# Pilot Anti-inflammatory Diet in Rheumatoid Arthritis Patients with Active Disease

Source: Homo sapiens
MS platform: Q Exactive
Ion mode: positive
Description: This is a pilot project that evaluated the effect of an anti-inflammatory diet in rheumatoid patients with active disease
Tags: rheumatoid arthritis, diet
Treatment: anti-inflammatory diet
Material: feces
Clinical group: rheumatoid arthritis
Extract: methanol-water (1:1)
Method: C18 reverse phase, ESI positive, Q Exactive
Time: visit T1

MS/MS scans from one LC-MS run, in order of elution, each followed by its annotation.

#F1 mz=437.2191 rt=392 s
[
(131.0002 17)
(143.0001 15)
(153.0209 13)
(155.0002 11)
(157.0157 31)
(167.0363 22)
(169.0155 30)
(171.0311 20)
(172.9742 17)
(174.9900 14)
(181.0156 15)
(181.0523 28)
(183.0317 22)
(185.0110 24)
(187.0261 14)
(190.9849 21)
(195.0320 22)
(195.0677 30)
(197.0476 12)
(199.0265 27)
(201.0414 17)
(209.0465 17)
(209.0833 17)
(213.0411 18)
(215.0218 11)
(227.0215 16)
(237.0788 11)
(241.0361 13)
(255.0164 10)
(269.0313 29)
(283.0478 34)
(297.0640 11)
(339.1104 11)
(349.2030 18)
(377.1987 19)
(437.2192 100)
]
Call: Unassigned.

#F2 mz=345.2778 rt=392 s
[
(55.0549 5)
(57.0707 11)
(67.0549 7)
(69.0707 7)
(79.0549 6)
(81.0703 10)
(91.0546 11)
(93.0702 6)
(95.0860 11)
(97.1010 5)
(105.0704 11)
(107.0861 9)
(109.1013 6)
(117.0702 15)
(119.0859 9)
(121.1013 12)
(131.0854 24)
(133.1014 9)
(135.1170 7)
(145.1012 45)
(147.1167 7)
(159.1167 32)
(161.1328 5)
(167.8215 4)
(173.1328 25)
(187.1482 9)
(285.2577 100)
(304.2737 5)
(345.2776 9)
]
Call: The ion is C23H37O2+.
Peak formulas, by exact mass: m/z 55.0549 C4H7+ | m/z 57.0707 C4H9+ | m/z 67.0549 C5H7+ | m/z 69.0707 C5H9+ | m/z 79.0549 C6H7+ | m/z 81.0703 C6H9+ | m/z 91.0546 C7H7+ | m/z 93.0702 C7H9+ | m/z 95.0860 C7H11+ | m/z 97.1010 C7H13+ | m/z 105.0704 C8H9+ | m/z 107.0861 C8H11+ | m/z 109.1013 C8H13+ | m/z 117.0702 C9H9+ | m/z 119.0859 C9H11+ | m/z 121.1013 C9H13+ | m/z 131.0854 C10H11+ | m/z 133.1014 C10H13+ | m/z 135.1170 C10H15+ | m/z 145.1012 C11H13+ | m/z 147.1167 C11H15+ loss of C12H22O2 | m/z 159.1167 C12H15+ loss of C11H22O2 | m/z 161.1328 C12H17+ loss of C11H20O2 | m/z 173.1328 C13H17+ loss of C10H20O2 | m/z 187.1482 C14H19+ loss of C9H18O2 | m/z 285.2577 C21H33+ loss of C2H4O2 | m/z 345.2776 C23H37O2+ (precursor)

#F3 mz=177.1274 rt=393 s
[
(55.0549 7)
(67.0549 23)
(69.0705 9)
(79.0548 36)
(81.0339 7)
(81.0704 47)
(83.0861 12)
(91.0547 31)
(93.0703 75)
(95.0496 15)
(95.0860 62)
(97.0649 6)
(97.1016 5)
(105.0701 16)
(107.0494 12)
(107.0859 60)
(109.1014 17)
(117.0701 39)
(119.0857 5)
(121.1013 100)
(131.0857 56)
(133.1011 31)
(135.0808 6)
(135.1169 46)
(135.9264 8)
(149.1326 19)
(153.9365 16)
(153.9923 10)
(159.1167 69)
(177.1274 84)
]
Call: The ion is C12H17O+.
Peak formulas, by exact mass: m/z 55.0549 C4H7+ loss of C8H10O | m/z 67.0549 C5H7+ loss of C7H10O | m/z 69.0705 C5H9+ loss of C7H8O | m/z 79.0548 C6H7+ loss of C6H10O | m/z 81.0339 C5H5O+ loss of C7H12 | m/z 81.0704 C6H9+ loss of C6H8O | m/z 83.0861 C6H11+ loss of C6H6O | m/z 91.0547 C7H7+ loss of C5H10O | m/z 93.0703 C7H9+ loss of C5H8O | m/z 95.0496 C6H7O+ loss of C6H10 | m/z 95.0860 C7H11+ loss of C5H6O | m/z 97.0649 C6H9O+ loss of C6H8 | m/z 97.1016 C7H13+ loss of C5H4O | m/z 105.0701 C8H9+ loss of C4H8O | m/z 107.0494 C7H7O+ loss of C5H10 | m/z 107.0859 C8H11+ loss of C4H6O | m/z 109.1014 C8H13+ loss of C4H4O | m/z 117.0701 C9H9+ loss of C3H8O | m/z 119.0857 C9H11+ loss of C3H6O | m/z 121.1013 C9H13+ loss of C3H4O | m/z 131.0857 C10H11+ loss of C2H6O | m/z 133.1011 C10H13+ loss of C2H4O | m/z 135.0808 C9H11O+ loss of C3H6 | m/z 135.1169 C10H15+ loss of C2H2O | m/z 149.1326 C11H17+ loss of CO | m/z 159.1167 C12H15+ loss of H2O | m/z 177.1274 C12H17O+ (precursor)

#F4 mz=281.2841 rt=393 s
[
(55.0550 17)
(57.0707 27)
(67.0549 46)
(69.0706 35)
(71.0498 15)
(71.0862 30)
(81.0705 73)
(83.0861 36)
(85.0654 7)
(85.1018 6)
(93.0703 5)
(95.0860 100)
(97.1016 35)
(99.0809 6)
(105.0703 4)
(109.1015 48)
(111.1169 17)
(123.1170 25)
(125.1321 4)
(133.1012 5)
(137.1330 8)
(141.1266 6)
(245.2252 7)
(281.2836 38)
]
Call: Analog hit: FOH 18:2 | [M+H]+ | delta +14.0157 | +CH2. Likely C19H36O, observed as [M+H]+. Probably one more CH2 (methylated form or homolog); the site is not known. Treat the relationship as a lead only.
Peak formulas, by exact mass: m/z 55.0550 C4H7+ | m/z 57.0707 C4H9+ | m/z 67.0549 C5H7+ | m/z 69.0706 C5H9+ | m/z 71.0498 C4H7O+ | m/z 71.0862 C5H11+ | m/z 81.0705 C6H9+ | m/z 83.0861 C6H11+ loss of C13H26O | m/z 85.0654 C5H9O+ loss of C14H28 | m/z 85.1018 C6H13+ loss of C13H24O | m/z 95.0860 C7H11+ loss of C12H26O | m/z 97.1016 C7H13+ loss of C12H24O | m/z 109.1015 C8H13+ loss of C11H24O | m/z 111.1169 C8H15+ loss of C11H22O | m/z 123.1170 C9H15+ loss of C10H22O | m/z 125.1321 C9H17+ loss of C10H20O | m/z 137.1330 C10H17+ loss of C9H20O | m/z 281.2836 C19H37O+ (precursor)

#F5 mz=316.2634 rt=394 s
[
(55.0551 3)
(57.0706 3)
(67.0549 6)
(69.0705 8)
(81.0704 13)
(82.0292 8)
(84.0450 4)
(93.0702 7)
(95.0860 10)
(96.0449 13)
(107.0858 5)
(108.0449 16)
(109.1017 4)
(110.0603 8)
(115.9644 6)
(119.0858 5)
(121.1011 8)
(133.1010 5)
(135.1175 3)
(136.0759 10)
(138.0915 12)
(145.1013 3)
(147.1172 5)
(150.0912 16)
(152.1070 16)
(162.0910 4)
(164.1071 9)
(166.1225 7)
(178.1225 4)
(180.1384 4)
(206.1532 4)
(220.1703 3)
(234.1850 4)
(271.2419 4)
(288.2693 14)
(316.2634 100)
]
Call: Ion formula probably C21H34NO+.
Peak formulas, by exact mass: m/z 55.0551 C4H7+ | m/z 57.0706 C4H9+ | m/z 67.0549 C5H7+ | m/z 69.0705 C5H9+ | m/z 81.0704 C6H9+ | m/z 82.0292 C4H4NO+ | m/z 84.0450 C4H6NO+ | m/z 93.0702 C7H9+ | m/z 95.0860 C7H11+ | m/z 96.0449 C5H6NO+ | m/z 107.0858 C8H11+ | m/z 108.0449 C6H6NO+ | m/z 109.1017 C8H13+ | m/z 110.0603 C6H8NO+ | m/z 119.0858 C9H11+ loss of C12H23NO | m/z 121.1011 C9H13+ loss of C12H21NO | m/z 133.1010 C10H13+ loss of C11H21NO | m/z 135.1175 C10H15+ loss of C11H19NO | m/z 136.0759 C8H10NO+ loss of C13H24 | m/z 138.0915 C8H12NO+ loss of C13H22 | m/z 145.1013 C11H13+ loss of C10H21NO | m/z 147.1172 C11H15+ loss of C10H19NO | m/z 150.0912 C9H12NO+ loss of C12H22 | m/z 152.1070 C9H14NO+ loss of C12H20 | m/z 162.0910 C10H12NO+ loss of C11H22 | m/z 164.1071 C10H14NO+ loss of C11H20 | m/z 166.1225 C10H16NO+ loss of C11H18 | m/z 178.1225 C11H16NO+ loss of C10H18 | m/z 180.1384 C11H18NO+ loss of C10H16 | m/z 220.1703 C14H22NO+ loss of C7H12 | m/z 234.1850 C15H24NO+ loss of C6H10 | m/z 271.2419 C20H31+ loss of CH3NO | m/z 288.2693 C20H34N+ loss of CO | m/z 316.2634 C21H34NO+ (precursor)

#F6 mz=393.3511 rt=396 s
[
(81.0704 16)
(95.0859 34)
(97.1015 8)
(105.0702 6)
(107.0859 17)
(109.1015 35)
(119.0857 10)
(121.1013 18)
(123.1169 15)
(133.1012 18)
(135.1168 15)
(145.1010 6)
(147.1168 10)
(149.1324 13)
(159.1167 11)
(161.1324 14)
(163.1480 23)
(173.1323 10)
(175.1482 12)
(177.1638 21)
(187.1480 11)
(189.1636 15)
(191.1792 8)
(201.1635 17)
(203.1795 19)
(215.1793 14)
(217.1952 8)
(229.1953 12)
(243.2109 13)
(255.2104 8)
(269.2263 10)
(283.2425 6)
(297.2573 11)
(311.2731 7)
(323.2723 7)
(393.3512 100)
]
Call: The ion is C29H45+.
Peak formulas, by exact mass: m/z 81.0704 C6H9+ | m/z 95.0859 C7H11+ | m/z 97.1015 C7H13+ | m/z 105.0702 C8H9+ | m/z 107.0859 C8H11+ | m/z 109.1015 C8H13+ | m/z 119.0857 C9H11+ | m/z 121.1013 C9H13+ | m/z 123.1169 C9H15+ | m/z 133.1012 C10H13+ | m/z 135.1168 C10H15+ | m/z 145.1010 C11H13+ | m/z 147.1168 C11H15+ | m/z 149.1324 C11H17+ | m/z 159.1167 C12H15+ | m/z 161.1324 C12H17+ | m/z 163.1480 C12H19+ | m/z 173.1323 C13H17+ | m/z 175.1482 C13H19+ | m/z 177.1638 C13H21+ | m/z 187.1480 C14H19+ | m/z 189.1636 C14H21+ | m/z 191.1792 C14H23+ | m/z 201.1635 C15H21+ loss of C14H24 | m/z 203.1795 C15H23+ loss of C14H22 | m/z 215.1793 C16H23+ loss of C13H22 | m/z 217.1952 C16H25+ loss of C13H20 | m/z 229.1953 C17H25+ loss of C12H20 | m/z 243.2109 C18H27+ loss of C11H18 | m/z 255.2104 C19H27+ loss of C10H18 | m/z 269.2263 C20H29+ loss of C9H16 | m/z 283.2425 C21H31+ loss of C8H14 | m/z 297.2573 C22H33+ loss of C7H12 | m/z 311.2731 C23H35+ loss of C6H10 | m/z 393.3512 C29H45+ (precursor)

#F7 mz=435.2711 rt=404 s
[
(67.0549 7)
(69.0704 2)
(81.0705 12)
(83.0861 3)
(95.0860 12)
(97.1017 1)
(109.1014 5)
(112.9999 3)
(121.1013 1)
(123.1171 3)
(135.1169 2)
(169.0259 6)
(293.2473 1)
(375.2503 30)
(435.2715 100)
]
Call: Likely formula C23H40O6 ([M+Na]+, ion C23H40NaO6+).
Structure candidates for C23H40O6 [M+Na]+, most likely first: 24% 2,4-diacetyloxyheptadec-16-enyl acetate, C=CCCCCCCCCCCCC(CC(COC(C)=O)OC(C)=O)OC(C)=O | 76% other
Peak formulas, by exact mass: m/z 67.0549 C5H7+ | m/z 69.0704 C5H9+ | m/z 81.0705 C6H9+ | m/z 83.0861 C6H11+ | m/z 95.0860 C7H11+ | m/z 97.1017 C7H13+ | m/z 109.1014 C8H13+ | m/z 121.1013 C9H13+ | m/z 123.1171 C9H15+ | m/z 135.1169 C10H15+ | m/z 293.2473 C19H33O2+ loss of C4H7NaO4 | m/z 375.2503 C21H36NaO4+ loss of C2H4O2 | m/z 435.2715 C23H40NaO6+ (precursor)

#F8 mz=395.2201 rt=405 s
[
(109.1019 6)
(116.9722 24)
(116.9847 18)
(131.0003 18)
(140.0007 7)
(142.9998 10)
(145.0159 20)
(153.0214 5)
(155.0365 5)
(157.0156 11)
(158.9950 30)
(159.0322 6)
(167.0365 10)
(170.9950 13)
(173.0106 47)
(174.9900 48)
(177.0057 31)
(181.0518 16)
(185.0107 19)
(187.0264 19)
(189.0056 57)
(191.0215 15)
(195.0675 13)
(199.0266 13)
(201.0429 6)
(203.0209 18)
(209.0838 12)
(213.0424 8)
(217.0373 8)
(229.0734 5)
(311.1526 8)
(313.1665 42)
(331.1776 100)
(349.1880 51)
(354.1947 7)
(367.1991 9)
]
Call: Not annotated.

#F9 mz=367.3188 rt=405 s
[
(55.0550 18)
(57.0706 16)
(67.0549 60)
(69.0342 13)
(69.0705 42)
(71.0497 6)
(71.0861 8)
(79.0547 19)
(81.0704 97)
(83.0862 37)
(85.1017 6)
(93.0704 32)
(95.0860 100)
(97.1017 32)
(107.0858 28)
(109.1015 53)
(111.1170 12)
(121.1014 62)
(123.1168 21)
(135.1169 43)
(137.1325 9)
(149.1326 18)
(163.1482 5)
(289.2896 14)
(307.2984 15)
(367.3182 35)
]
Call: The ion is C23H43O3+.
Peak formulas, by exact mass: m/z 55.0550 C4H7+ | m/z 57.0706 C4H9+ | m/z 67.0549 C5H7+ | m/z 69.0342 C4H5O+ | m/z 69.0705 C5H9+ | m/z 71.0497 C4H7O+ | m/z 71.0861 C5H11+ | m/z 79.0547 C6H7+ | m/z 81.0704 C6H9+ | m/z 83.0862 C6H11+ | m/z 85.1017 C6H13+ | m/z 93.0704 C7H9+ | m/z 95.0860 C7H11+ | m/z 97.1017 C7H13+ | m/z 107.0858 C8H11+ | m/z 109.1015 C8H13+ | m/z 111.1170 C8H15+ | m/z 121.1014 C9H13+ | m/z 123.1168 C9H15+ | m/z 135.1169 C10H15+ | m/z 137.1325 C10H17+ | m/z 149.1326 C11H17+ | m/z 163.1482 C12H19+ | m/z 289.2896 C21H37+ loss of C2H6O3 | m/z 367.3182 C23H43O3+ (precursor)

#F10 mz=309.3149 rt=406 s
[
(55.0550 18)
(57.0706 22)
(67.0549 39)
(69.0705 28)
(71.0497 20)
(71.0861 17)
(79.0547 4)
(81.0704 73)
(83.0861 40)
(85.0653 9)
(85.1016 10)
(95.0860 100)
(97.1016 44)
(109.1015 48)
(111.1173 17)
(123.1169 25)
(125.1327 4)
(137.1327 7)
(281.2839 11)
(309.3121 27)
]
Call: The ion is C21H41O+.
Peak formulas, by exact mass: m/z 55.0550 C4H7+ | m/z 57.0706 C4H9+ | m/z 67.0549 C5H7+ | m/z 69.0705 C5H9+ | m/z 71.0497 C4H7O+ | m/z 71.0861 C5H11+ | m/z 79.0547 C6H7+ | m/z 81.0704 C6H9+ | m/z 83.0861 C6H11+ | m/z 85.0653 C5H9O+ | m/z 85.1016 C6H13+ | m/z 95.0860 C7H11+ | m/z 97.1016 C7H13+ | m/z 109.1015 C8H13+ | m/z 111.1173 C8H15+ loss of C13H26O | m/z 123.1169 C9H15+ loss of C12H26O | m/z 125.1327 C9H17+ loss of C12H24O | m/z 137.1327 C10H17+ loss of C11H24O | m/z 281.2839 C19H37O+ loss of C2H4 | m/z 309.3121 C21H41O+ (precursor)

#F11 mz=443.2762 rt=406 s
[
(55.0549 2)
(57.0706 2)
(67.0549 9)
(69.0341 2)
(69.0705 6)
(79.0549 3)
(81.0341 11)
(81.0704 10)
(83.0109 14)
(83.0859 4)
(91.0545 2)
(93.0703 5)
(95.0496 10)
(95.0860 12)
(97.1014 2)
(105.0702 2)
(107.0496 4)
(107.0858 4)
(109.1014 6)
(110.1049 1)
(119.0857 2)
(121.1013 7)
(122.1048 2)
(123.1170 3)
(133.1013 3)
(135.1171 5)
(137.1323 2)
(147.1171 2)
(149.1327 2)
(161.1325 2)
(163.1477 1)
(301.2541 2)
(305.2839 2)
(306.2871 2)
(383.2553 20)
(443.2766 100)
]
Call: Likely formula C25H40O5 ([M+Na]+, ion C25H40NaO5+).
Peak formulas, by exact mass: m/z 55.0549 C4H7+ | m/z 57.0706 C4H9+ | m/z 67.0549 C5H7+ | m/z 69.0341 C4H5O+ | m/z 69.0705 C5H9+ | m/z 79.0549 C6H7+ | m/z 81.0341 C5H5O+ | m/z 81.0704 C6H9+ | m/z 83.0109 C2H4NaO2+ | m/z 83.0859 C6H11+ | m/z 91.0545 C7H7+ | m/z 93.0703 C7H9+ | m/z 95.0496 C6H7O+ | m/z 95.0860 C7H11+ | m/z 97.1014 C7H13+ | m/z 105.0702 C8H9+ | m/z 107.0496 C7H7O+ | m/z 107.0858 C8H11+ | m/z 109.1014 C8H13+ | m/z 119.0857 C9H11+ | m/z 121.1013 C9H13+ | m/z 123.1170 C9H15+ | m/z 133.1013 C10H13+ | m/z 135.1171 C10H15+ | m/z 137.1323 C10H17+ | m/z 147.1171 C11H15+ | m/z 149.1327 C11H17+ | m/z 161.1325 C12H17+ | m/z 163.1477 C12H19+ | m/z 301.2541 C21H33O+ loss of C4H7NaO4 | m/z 305.2839 C21H37O+ loss of C4H3NaO4 | m/z 383.2553 C23H36NaO3+ loss of C2H4O2 | m/z 443.2766 C25H40NaO5+ (precursor)

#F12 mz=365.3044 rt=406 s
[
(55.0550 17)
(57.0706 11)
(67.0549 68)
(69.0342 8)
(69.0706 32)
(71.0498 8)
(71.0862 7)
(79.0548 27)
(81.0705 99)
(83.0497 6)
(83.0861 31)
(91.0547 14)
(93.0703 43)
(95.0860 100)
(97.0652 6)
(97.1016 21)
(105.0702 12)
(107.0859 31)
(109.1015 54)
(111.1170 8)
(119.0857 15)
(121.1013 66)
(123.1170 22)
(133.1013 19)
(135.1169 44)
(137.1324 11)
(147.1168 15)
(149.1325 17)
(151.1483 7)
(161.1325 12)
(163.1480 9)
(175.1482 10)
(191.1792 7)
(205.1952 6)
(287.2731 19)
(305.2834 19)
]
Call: The ion is C23H41O3+.
Peak formulas, by exact mass: m/z 55.0550 C4H7+ | m/z 57.0706 C4H9+ | m/z 67.0549 C5H7+ | m/z 69.0342 C4H5O+ | m/z 69.0706 C5H9+ | m/z 71.0498 C4H7O+ | m/z 71.0862 C5H11+ | m/z 79.0548 C6H7+ | m/z 81.0705 C6H9+ | m/z 83.0497 C5H7O+ | m/z 83.0861 C6H11+ | m/z 91.0547 C7H7+ | m/z 93.0703 C7H9+ | m/z 95.0860 C7H11+ | m/z 97.0652 C6H9O+ | m/z 97.1016 C7H13+ | m/z 105.0702 C8H9+ | m/z 107.0859 C8H11+ | m/z 109.1015 C8H13+ | m/z 111.1170 C8H15+ | m/z 119.0857 C9H11+ | m/z 121.1013 C9H13+ | m/z 123.1170 C9H15+ | m/z 133.1013 C10H13+ | m/z 135.1169 C10H15+ | m/z 137.1324 C10H17+ | m/z 147.1168 C11H15+ | m/z 149.1325 C11H17+ | m/z 151.1483 C11H19+ | m/z 161.1325 C12H17+ | m/z 163.1480 C12H19+ | m/z 175.1482 C13H19+ loss of C10H22O3 | m/z 191.1792 C14H23+ loss of C9H18O3 | m/z 205.1952 C15H25+ loss of C8H16O3 | m/z 287.2731 C21H35+ loss of C2H6O3 | m/z 305.2834 C21H37O+ loss of C2H4O2

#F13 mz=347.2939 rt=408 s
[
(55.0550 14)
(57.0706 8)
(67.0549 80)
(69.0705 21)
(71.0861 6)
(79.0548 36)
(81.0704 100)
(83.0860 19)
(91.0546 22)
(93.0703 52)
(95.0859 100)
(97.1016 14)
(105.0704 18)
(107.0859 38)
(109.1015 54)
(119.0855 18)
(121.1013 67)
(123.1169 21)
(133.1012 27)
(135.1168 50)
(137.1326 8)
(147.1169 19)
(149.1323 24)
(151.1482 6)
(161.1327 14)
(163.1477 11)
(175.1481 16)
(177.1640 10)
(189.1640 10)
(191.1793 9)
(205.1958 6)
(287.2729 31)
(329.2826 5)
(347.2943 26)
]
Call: The ion is C23H39O2+.
Peak formulas, by exact mass: m/z 55.0550 C4H7+ | m/z 57.0706 C4H9+ | m/z 67.0549 C5H7+ | m/z 69.0705 C5H9+ | m/z 71.0861 C5H11+ | m/z 79.0548 C6H7+ | m/z 81.0704 C6H9+ | m/z 83.0860 C6H11+ | m/z 91.0546 C7H7+ | m/z 93.0703 C7H9+ | m/z 95.0859 C7H11+ | m/z 97.1016 C7H13+ | m/z 105.0704 C8H9+ | m/z 107.0859 C8H11+ | m/z 109.1015 C8H13+ | m/z 119.0855 C9H11+ | m/z 121.1013 C9H13+ | m/z 123.1169 C9H15+ | m/z 133.1012 C10H13+ | m/z 135.1168 C10H15+ | m/z 137.1326 C10H17+ | m/z 147.1169 C11H15+ | m/z 149.1323 C11H17+ loss of C12H22O2 | m/z 151.1482 C11H19+ loss of C12H20O2 | m/z 161.1327 C12H17+ loss of C11H22O2 | m/z 163.1477 C12H19+ loss of C11H20O2 | m/z 175.1481 C13H19+ loss of C10H20O2 | m/z 177.1640 C13H21+ loss of C10H18O2 | m/z 189.1640 C14H21+ loss of C9H18O2 | m/z 191.1793 C14H23+ loss of C9H16O2 | m/z 205.1958 C15H25+ loss of C8H14O2 | m/z 287.2729 C21H35+ loss of C2H4O2 | m/z 347.2943 C23H39O2+ (precursor)

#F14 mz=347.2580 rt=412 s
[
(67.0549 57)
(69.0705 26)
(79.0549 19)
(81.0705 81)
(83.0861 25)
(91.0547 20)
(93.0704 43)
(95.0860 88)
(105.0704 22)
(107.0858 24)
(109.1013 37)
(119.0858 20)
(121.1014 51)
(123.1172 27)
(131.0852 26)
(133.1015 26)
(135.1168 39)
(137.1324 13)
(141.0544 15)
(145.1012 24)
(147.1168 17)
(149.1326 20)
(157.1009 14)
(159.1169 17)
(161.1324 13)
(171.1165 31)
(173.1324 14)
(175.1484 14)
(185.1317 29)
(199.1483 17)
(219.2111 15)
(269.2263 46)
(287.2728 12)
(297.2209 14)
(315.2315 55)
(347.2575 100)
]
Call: The ion is C22H35O3+.
Peak formulas, by exact mass: m/z 67.0549 C5H7+ | m/z 69.0705 C5H9+ | m/z 79.0549 C6H7+ | m/z 81.0705 C6H9+ | m/z 83.0861 C6H11+ | m/z 91.0547 C7H7+ | m/z 93.0704 C7H9+ | m/z 95.0860 C7H11+ | m/z 105.0704 C8H9+ | m/z 107.0858 C8H11+ | m/z 109.1013 C8H13+ | m/z 119.0858 C9H11+ | m/z 121.1014 C9H13+ | m/z 123.1172 C9H15+ | m/z 131.0852 C10H11+ | m/z 133.1015 C10H13+ | m/z 135.1168 C10H15+ | m/z 137.1324 C10H17+ | m/z 141.0544 C7H9O3+ | m/z 145.1012 C11H13+ | m/z 147.1168 C11H15+ | m/z 149.1326 C11H17+ loss of C11H18O3 | m/z 157.1009 C12H13+ loss of C10H22O3 | m/z 159.1169 C12H15+ loss of C10H20O3 | m/z 161.1324 C12H17+ loss of C10H18O3 | m/z 171.1165 C13H15+ loss of C9H20O3 | m/z 173.1324 C13H17+ loss of C9H18O3 | m/z 175.1484 C13H19+ loss of C9H16O3 | m/z 199.1483 C15H19+ loss of C7H16O3 | m/z 219.2111 C16H27+ loss of C6H8O3 | m/z 269.2263 C20H29+ loss of C2H6O3 | m/z 297.2209 C21H29O+ loss of CH6O2 | m/z 315.2315 C21H31O2+ loss of CH4O | m/z 347.2575 C22H35O3+ (precursor)

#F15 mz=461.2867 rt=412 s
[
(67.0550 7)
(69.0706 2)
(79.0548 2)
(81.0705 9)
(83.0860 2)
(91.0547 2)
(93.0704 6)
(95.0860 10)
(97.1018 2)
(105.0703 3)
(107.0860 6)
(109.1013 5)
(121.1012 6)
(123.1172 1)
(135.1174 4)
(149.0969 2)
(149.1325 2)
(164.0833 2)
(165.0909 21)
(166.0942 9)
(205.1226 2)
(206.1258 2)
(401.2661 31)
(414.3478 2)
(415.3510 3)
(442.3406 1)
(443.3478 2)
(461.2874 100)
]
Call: Likely formula C25H42O6 ([M+Na]+, ion C25H42NaO6+). This ion alone may not settle the call.
Peak formulas, by exact mass: m/z 67.0550 C5H7+ | m/z 69.0706 C5H9+ | m/z 79.0548 C6H7+ | m/z 81.0705 C6H9+ | m/z 83.0860 C6H11+ | m/z 91.0547 C7H7+ | m/z 93.0704 C7H9+ | m/z 95.0860 C7H11+ | m/z 97.1018 C7H13+ | m/z 105.0703 C8H9+ | m/z 107.0860 C8H11+ | m/z 109.1013 C8H13+ | m/z 121.1012 C9H13+ | m/z 123.1172 C9H15+ | m/z 135.1174 C10H15+ | m/z 149.0969 C10H13O+ | m/z 149.1325 C11H17+ | m/z 165.0909 C10H13O2+ | m/z 205.1226 C13H17O2+ | m/z 401.2661 C23H38NaO4+ loss of C2H4O2 | m/z 461.2874 C25H42NaO6+ (precursor)

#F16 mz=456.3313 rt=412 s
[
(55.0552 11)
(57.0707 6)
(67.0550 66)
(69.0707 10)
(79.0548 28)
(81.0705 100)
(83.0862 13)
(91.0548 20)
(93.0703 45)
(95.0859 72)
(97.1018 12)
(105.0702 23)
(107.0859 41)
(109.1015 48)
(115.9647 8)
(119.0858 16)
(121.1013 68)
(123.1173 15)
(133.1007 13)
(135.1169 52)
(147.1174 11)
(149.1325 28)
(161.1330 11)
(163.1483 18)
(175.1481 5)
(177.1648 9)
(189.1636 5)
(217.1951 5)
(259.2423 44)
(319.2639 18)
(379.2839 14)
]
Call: Likely formula C25H42O6 ([M+NH4]+, ion C25H46NO6+).
Peak formulas, by exact mass: m/z 55.0552 C4H7+ | m/z 57.0707 C4H9+ | m/z 67.0550 C5H7+ | m/z 69.0707 C5H9+ | m/z 79.0548 C6H7+ | m/z 81.0705 C6H9+ | m/z 83.0862 C6H11+ | m/z 91.0548 C7H7+ | m/z 93.0703 C7H9+ | m/z 95.0859 C7H11+ | m/z 97.1018 C7H13+ | m/z 105.0702 C8H9+ | m/z 107.0859 C8H11+ | m/z 109.1015 C8H13+ | m/z 119.0858 C9H11+ | m/z 121.1013 C9H13+ | m/z 123.1173 C9H15+ | m/z 133.1007 C10H13+ | m/z 135.1169 C10H15+ | m/z 147.1174 C11H15+ | m/z 149.1325 C11H17+ | m/z 161.1330 C12H17+ | m/z 163.1483 C12H19+ | m/z 175.1481 C13H19+ | m/z 177.1648 C13H21+ | m/z 189.1636 C14H21+ | m/z 217.1951 C16H25+ | m/z 259.2423 C19H31+ loss of C6H15NO6 | m/z 319.2639 C21H35O2+ loss of C4H11NO4 | m/z 379.2839 C23H39O4+ loss of C2H7NO2

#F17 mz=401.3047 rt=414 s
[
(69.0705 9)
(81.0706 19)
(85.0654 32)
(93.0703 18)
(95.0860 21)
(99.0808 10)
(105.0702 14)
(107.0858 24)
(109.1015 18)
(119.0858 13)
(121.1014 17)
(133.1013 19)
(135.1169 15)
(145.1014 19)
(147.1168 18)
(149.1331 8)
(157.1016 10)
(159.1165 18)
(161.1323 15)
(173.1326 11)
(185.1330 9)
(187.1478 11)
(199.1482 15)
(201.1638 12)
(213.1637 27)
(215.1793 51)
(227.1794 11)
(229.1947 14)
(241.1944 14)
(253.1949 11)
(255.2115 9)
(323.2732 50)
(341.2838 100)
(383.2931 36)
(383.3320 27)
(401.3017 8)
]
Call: Level 3: related to the [M+H]+ ion of Pregnenolone acetate, CC(=O)OC1CCC2(C)C(=CCC3C2CCC2(C)C(C(C)=O)CCC32)C1, with +C3H6 (+42.0470 Da). Ion C26H41O3+, neutral C26H40O3. The formula is firmer than the structure.
Peak formulas, by exact mass: m/z 69.0705 C5H9+ | m/z 81.0706 C6H9+ | m/z 85.0654 C5H9O+ | m/z 93.0703 C7H9+ | m/z 95.0860 C7H11+ | m/z 105.0702 C8H9+ | m/z 107.0858 C8H11+ | m/z 109.1015 C8H13+ | m/z 119.0858 C9H11+ | m/z 121.1014 C9H13+ | m/z 133.1013 C10H13+ | m/z 135.1169 C10H15+ | m/z 145.1014 C11H13+ | m/z 147.1168 C11H15+ | m/z 149.1331 C11H17+ | m/z 157.1016 C12H13+ | m/z 159.1165 C12H15+ | m/z 161.1323 C12H17+ | m/z 173.1326 C13H17+ | m/z 185.1330 C14H17+ | m/z 187.1478 C14H19+ | m/z 199.1482 C15H19+ | m/z 201.1638 C15H21+ | m/z 213.1637 C16H21+ loss of C10H20O3 | m/z 215.1793 C16H23+ loss of C10H18O3 | m/z 227.1794 C17H23+ loss of C9H18O3 | m/z 229.1947 C17H25+ loss of C9H16O3 | m/z 253.1949 C19H25+ loss of C7H16O3 | m/z 255.2115 C19H27+ loss of C7H14O3 | m/z 323.2732 C24H35+ loss of C2H6O3 | m/z 341.2838 C24H37O+ loss of C2H4O2 | m/z 401.3017 C26H41O3+ (precursor)

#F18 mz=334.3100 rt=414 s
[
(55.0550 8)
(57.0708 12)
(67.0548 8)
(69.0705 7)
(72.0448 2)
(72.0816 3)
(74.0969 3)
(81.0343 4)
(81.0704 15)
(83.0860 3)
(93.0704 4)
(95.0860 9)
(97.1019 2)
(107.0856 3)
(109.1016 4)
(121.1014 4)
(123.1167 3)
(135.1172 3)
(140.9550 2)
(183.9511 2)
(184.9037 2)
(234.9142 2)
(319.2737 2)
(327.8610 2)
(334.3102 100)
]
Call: The ion is C22H40NO+. Class: Fatty Acyls.
Peak formulas, by exact mass: m/z 55.0550 C4H7+ | m/z 57.0708 C4H9+ | m/z 67.0548 C5H7+ | m/z 69.0705 C5H9+ | m/z 72.0448 C3H6NO+ | m/z 72.0816 C4H10N+ | m/z 74.0969 C4H12N+ | m/z 81.0343 C5H5O+ | m/z 81.0704 C6H9+ | m/z 83.0860 C6H11+ | m/z 93.0704 C7H9+ | m/z 95.0860 C7H11+ | m/z 97.1019 C7H13+ | m/z 107.0856 C8H11+ | m/z 109.1016 C8H13+ | m/z 121.1014 C9H13+ | m/z 123.1167 C9H15+ | m/z 135.1172 C10H15+ loss of C12H25NO | m/z 334.3102 C22H40NO+ (precursor)
